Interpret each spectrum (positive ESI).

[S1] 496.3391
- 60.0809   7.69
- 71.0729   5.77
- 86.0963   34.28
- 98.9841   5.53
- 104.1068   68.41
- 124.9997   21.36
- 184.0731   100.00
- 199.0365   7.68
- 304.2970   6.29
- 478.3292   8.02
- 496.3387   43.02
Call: lysophosphatidylcholine; LPC 16:0; C24H50NO7P; [M+H]+. The spectrum gives chain length, not branching or attachment site. tR 1.8 min. Energy setting: 40.
Peaks: 496.3387 C24H51NO7P+ precursor; 478.3292 C24H49NO6P+ loss of H2O; 199.0365 C5H12O6P+; 184.0731 C5H15NO4P+; 124.9997 C2H6O4P+; 104.1068 C5H14NO+; 98.9841 H4O4P+; 86.0963 C5H12N+; 60.0809 C3H10N+

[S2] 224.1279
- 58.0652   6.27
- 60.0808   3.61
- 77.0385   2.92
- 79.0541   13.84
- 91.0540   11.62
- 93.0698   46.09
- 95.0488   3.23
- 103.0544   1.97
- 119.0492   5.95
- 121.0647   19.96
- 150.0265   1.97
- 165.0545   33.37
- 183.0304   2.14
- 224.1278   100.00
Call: Composition C12H18NO3+; not identified further. Estimated probability 1.00. tR 1.8 min. Energy setting: 40.
Peaks: 224.1278 C12H18NO3+ precursor; 165.0545 C9H9O3+ loss of C3H9N; 121.0647 C8H9O+; 119.0492 C8H7O+; 103.0544 C8H7+; 95.0488 C6H7O+; 93.0698 C7H9+; 91.0540 C7H7+; 79.0541 C6H7+; 77.0385 C6H5+; 60.0808 C3H10N+; 58.0652 C3H8N+
Chance of each structure for C12H18NO3 [M]+: tyrosine betaine, C[N+](C)(C)C(Cc1ccc(O)cc1)C(=O)O, p=10%; C[N+](C)(C)CC(OC(=O)O)c1ccccc1 (in silico), p=5%; other, p=85%

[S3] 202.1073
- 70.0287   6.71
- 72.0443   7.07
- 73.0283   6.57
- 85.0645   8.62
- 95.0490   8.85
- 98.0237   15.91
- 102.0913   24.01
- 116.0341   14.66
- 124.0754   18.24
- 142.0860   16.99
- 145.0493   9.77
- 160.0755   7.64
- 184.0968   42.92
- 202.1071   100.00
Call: Composition C9H16NO4+; not identified further. Estimated probability 1.00. tR 1.8 min. Energy setting: 40.
Peaks: 202.1071 C9H16NO4+ precursor; 184.0968 C9H14NO3+ loss of H2O; 145.0493 C6H9O4+ loss of C3H7N; 142.0860 C7H12NO2+ loss of C2H4O2; 124.0754 C7H10NO+ loss of C2H6O3; 116.0341 C4H6NO3+ loss of C5H10O; 102.0913 C5H12NO+; 98.0237 C4H4NO2+; 95.0490 C6H7O+; 85.0645 C5H9O+; 73.0283 C3H5O2+; 72.0443 C3H6NO+; 70.0287 C3H4NO+

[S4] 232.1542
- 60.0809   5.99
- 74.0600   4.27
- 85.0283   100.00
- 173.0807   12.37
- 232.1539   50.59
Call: C11H22NO4, seen as [M]+: CAR 4:0. Branching and the place of the chain on the backbone are not determined. Class: acylcarnitine. tR 1.9 min. Energy setting: 40.
Peaks: 232.1539 C11H22NO4+ precursor; 173.0807 C8H13O4+ loss of C3H9N; 85.0283 C4H5O2+; 60.0809 C3H10N+

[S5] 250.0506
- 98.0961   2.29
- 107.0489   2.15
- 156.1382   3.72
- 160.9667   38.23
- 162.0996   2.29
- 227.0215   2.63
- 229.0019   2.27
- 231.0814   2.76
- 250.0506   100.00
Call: Composition C7H17KNO4S+; not identified further. Another ion of the same compound would help confirm this. Estimated probability 0.92. tR 1.9 min. Energy setting: 40.
Peaks: 250.0506 C7H17KNO4S+ precursor; 160.9667 C3H6KO3S+ loss of C4H11NO; 107.0489 C7H7O+; 98.0961 C6H12N+

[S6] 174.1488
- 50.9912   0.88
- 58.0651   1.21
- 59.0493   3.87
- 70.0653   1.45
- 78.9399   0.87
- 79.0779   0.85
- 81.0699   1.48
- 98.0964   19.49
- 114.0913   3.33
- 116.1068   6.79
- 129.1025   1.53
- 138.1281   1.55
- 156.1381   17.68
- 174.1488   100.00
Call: Composition C9H20NO2+; not identified further. Estimated probability 1.00. tR 1.9 min. Energy setting: 40.
Peaks: 174.1488 C9H20NO2+ precursor; 156.1381 C9H18NO+ loss of H2O; 138.1281 C9H16N+ loss of 2 H2O; 116.1068 C6H14NO+ loss of C3H6O; 114.0913 C6H12NO+ loss of C3H8O; 98.0964 C6H12N+ loss of C3H8O2; 81.0699 C6H9+ loss of C3H11NO2; 70.0653 C4H8N+; 59.0493 C3H7O+; 58.0651 C3H8N+

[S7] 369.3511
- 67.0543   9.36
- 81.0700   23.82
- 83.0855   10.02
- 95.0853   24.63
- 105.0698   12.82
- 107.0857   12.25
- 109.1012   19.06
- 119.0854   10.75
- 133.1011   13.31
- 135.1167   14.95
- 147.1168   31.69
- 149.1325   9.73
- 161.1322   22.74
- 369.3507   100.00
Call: Composition C27H45+; not identified further. Class: Steroids and steroid derivatives. Estimated probability 1.00. tR 1.9 min. Energy setting: 40.
Peaks: 369.3507 C27H45+ precursor; 161.1322 C12H17+; 149.1325 C11H17+; 147.1168 C11H15+; 135.1167 C10H15+; 133.1011 C10H13+; 119.0854 C9H11+; 109.1012 C8H13+; 107.0857 C8H11+; 105.0698 C8H9+; 95.0853 C7H11+; 83.0855 C6H11+; 81.0700 C6H9+; 67.0543 C5H7+

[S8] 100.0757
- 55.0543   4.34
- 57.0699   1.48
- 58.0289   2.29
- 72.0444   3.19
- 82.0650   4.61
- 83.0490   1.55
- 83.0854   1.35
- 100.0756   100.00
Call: Composition C5H10NO+; not identified further. Estimated probability 0.99. tR 1.9 min. Energy setting: 40.
Peaks: 100.0756 C5H10NO+ precursor; 83.0490 C5H7O+ loss of NH3; 82.0650 C5H8N+ loss of H2O; 72.0444 C3H6NO+ loss of C2H4; 58.0289 C2H4NO+ loss of C3H6; 57.0699 C4H9+ loss of HNCO; 55.0543 C4H7+ loss of CH3NO

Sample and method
Instrument: Thermo Q Exactive HF-X Orbitrap
Run type: pooled QC
Method: data-dependent MS/MS, positive mode
Run details: chromatography: HILIC; SeQuant ZIC- pHILIC (150 x 2.1mm,5um); material: Brain
Title: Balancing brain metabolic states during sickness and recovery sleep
